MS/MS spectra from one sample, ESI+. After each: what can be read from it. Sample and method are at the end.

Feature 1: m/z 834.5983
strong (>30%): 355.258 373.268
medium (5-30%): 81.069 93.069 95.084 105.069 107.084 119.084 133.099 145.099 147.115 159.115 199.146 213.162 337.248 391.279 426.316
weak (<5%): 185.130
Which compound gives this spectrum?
Unassigned. Observed at 363 s.

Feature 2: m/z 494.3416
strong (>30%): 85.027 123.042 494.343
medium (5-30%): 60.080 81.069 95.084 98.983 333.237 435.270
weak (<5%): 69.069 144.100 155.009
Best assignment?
Unassigned. Observed at 363 s.

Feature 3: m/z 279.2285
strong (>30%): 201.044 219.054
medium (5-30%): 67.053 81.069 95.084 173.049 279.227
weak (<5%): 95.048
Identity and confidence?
No annotation. Observed at 365 s.

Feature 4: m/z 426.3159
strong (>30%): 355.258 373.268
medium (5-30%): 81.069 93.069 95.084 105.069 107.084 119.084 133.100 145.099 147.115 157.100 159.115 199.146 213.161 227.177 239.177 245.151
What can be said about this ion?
No confident match or formula. Observed at 366 s.

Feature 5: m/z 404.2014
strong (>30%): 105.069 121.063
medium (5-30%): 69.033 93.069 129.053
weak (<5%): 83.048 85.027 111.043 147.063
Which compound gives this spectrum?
Not annotated. Observed at 367 s.

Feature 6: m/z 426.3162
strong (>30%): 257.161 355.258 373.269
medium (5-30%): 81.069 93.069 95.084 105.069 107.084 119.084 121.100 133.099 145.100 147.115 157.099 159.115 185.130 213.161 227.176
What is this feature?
Unassigned. Observed at 369 s.

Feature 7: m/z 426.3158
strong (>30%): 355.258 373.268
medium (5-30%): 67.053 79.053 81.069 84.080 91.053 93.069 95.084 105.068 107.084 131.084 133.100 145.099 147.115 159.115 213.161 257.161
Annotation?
No confident match or formula. Observed at 376 s.

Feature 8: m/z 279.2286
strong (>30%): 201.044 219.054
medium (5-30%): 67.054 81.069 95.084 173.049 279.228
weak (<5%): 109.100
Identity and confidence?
Unknown. Observed at 388 s.

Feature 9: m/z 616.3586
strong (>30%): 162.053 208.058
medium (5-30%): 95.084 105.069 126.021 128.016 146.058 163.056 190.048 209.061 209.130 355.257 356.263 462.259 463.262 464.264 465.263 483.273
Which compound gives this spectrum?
No confident match or formula. Observed at 391 s.

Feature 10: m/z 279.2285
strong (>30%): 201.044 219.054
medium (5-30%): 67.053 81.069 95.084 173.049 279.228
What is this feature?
Unassigned. Observed at 393 s.

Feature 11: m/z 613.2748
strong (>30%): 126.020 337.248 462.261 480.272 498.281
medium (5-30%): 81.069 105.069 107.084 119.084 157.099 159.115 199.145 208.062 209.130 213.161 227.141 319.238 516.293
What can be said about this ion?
No confident match or formula. Observed at 400 s.

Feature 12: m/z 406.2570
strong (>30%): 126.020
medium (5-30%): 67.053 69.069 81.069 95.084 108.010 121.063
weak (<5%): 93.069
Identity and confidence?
No confident match or formula. Observed at 402 s.

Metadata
Species: Mus musculus
Instrument: Q Exactive
Study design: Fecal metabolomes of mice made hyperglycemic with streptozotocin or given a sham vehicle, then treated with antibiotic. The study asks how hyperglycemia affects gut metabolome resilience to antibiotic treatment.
Method: Q Exactive
Strain: C57BL/6J
Material: feces
Study: Hyperglycemic Gut Antibiotic Resilience
